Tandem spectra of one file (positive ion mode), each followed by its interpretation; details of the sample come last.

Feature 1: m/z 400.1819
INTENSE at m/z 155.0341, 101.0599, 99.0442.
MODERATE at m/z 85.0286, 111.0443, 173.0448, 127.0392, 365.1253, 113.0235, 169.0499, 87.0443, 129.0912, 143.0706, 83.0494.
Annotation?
C15H30NO11+; most likely C15H26O11 as [M+NH4]+. No structure assigned. tR 146 s.
Assigned peaks: 83.0494 C5H7O+; 85.0286 C4H5O2+; 87.0443 C4H7O2+; 99.0442 C5H7O2+; 101.0599 C5H9O2+; 111.0443 C6H7O2+; 113.0235 C5H5O3+; 127.0392 C6H7O3+; 129.0912 C7H13O2+; 143.0706 C7H11O3+; 155.0341 C7H7O4+; 169.0499 C8H9O4+; 173.0448 C7H9O5+

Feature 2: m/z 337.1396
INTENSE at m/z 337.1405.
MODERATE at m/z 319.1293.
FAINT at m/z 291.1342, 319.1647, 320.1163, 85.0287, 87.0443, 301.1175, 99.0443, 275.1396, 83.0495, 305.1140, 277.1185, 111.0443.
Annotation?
C16H21N2O6+; most likely C16H20N2O6 as [M+H]+. No structure assigned. tR 148 s.
Assigned peaks: 83.0495 C5H7O+; 85.0287 C4H5O2+; 87.0443 C4H7O2+; 99.0443 C5H7O2+; 111.0443 C6H7O2+; 275.1396 C15H19N2O3+ (loss of CH2O3); 277.1185 C14H17N2O4+ (loss of C2H4O2); 291.1342 C15H19N2O4+ (loss of CH2O2); 305.1140 C15H17N2O5+ (loss of CH4O); 319.1293 C16H19N2O5+ (loss of H2O); 337.1405 C16H21N2O6+ (precursor)

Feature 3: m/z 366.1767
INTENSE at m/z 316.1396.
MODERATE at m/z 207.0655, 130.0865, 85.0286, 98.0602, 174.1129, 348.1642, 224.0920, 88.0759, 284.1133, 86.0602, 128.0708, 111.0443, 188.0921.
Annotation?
C15H28NO9+; most likely C15H27NO9 as [M+H]+. No structure assigned. tR 151 s.
Assigned peaks: 85.0286 C4H5O2+; 86.0602 C4H8NO+; 88.0759 C4H10NO+; 98.0602 C5H8NO+; 111.0443 C6H7O2+; 128.0708 C6H10NO2+; 130.0865 C6H12NO2+; 174.1129 C8H16NO3+; 188.0921 C8H14NO4+; 284.1133 C13H18NO6+ (loss of C2H10O3); 316.1396 C14H22NO7+ (loss of CH6O2)

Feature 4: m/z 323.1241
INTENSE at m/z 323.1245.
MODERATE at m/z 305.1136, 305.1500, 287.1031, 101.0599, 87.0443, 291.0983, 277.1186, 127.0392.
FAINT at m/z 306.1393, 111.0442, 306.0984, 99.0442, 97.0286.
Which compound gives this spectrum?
Composition C15H19N2O6+; not identified further. tR 152 s.
Assigned peaks: 87.0443 C4H7O2+; 97.0286 C5H5O2+; 99.0442 C5H7O2+; 101.0599 C5H9O2+; 111.0442 C6H7O2+; 127.0392 C6H7O3+; 277.1186 C14H17N2O4+ (loss of CH2O2); 287.1031 C15H15N2O4+ (loss of 2 H2O); 291.0983 C14H15N2O5+ (loss of CH4O); 305.1136 C15H17N2O5+ (loss of H2O); 306.0984 C15H16NO6+ (loss of NH3); 323.1245 C15H19N2O6+ (precursor)

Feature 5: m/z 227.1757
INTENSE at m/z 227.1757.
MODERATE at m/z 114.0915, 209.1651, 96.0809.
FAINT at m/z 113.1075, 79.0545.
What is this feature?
Composition C12H23N2O2+; not identified further. tR 153 s.
Assigned peaks: 79.0545 C6H7+; 96.0809 C6H10N+; 113.1075 C6H13N2+; 114.0915 C6H12NO+; 209.1651 C12H21N2O+ (loss of H2O); 227.1757 C12H23N2O2+ (precursor)

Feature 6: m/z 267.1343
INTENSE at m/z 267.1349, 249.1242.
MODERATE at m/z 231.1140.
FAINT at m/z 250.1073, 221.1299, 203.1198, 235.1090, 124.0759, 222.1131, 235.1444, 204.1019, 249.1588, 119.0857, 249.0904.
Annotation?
C13H19N2O4+; most likely C13H18N2O4 as [M+H]+. No structure assigned. tR 158 s.
Assigned peaks: 119.0857 C9H11+; 124.0759 C7H10NO+; 204.1019 C12H14NO2+ (loss of CH5NO2); 222.1131 C12H16NO3+ (loss of CH3NO); 231.1140 C13H15N2O2+ (loss of 2 H2O); 235.1090 C12H15N2O3+ (loss of CH4O); 249.1242 C13H17N2O3+ (loss of H2O); 250.1073 C13H16NO4+ (loss of NH3); 267.1349 C13H19N2O4+ (precursor)

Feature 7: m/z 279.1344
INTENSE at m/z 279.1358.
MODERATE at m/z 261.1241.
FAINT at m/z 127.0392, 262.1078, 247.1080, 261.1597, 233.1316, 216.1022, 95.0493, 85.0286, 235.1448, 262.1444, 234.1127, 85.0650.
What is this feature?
Tentative composition C14H19N2O4+. tR 158 s.
Assigned peaks: 85.0286 C4H5O2+; 85.0650 C5H9O+; 95.0493 C6H7O+; 127.0392 C6H7O3+; 216.1022 C13H14NO2+ (loss of CH5NO2); 234.1127 C13H16NO3+ (loss of CH3NO); 235.1448 C13H19N2O2+ (loss of CO2); 247.1080 C13H15N2O3+ (loss of CH4O); 261.1241 C14H17N2O3+ (loss of H2O); 262.1078 C14H16NO4+ (loss of NH3); 279.1358 C14H19N2O4+ (precursor)

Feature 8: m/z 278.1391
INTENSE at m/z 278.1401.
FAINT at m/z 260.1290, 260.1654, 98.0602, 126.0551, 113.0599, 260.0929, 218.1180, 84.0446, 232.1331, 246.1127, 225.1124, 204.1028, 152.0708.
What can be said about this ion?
Composition C15H20NO4+; not identified further. tR 160 s.
Assigned peaks: 84.0446 C4H6NO+; 98.0602 C5H8NO+; 113.0599 C6H9O2+; 126.0551 C6H8NO2+; 152.0708 C8H10NO2+; 204.1028 C12H14NO2+ (loss of C3H6O2); 218.1180 C13H16NO2+ (loss of C2H4O2); 225.1124 C12H17O4+ (loss of C3H3N); 232.1331 C14H18NO2+ (loss of CH2O2); 246.1127 C14H16NO3+ (loss of CH4O); 260.1290 C15H18NO3+ (loss of H2O); 278.1401 C15H20NO4+ (precursor)

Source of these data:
Source given for the study: environmental samples
MS platform: Q Exactive
Study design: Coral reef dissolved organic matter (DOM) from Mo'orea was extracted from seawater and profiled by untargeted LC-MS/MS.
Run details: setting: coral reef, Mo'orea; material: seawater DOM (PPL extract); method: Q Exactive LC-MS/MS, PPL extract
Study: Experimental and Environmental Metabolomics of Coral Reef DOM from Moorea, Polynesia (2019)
Tags: Dissolved organic matter, DOM, Marine metabolomics, Coral reef
Accession: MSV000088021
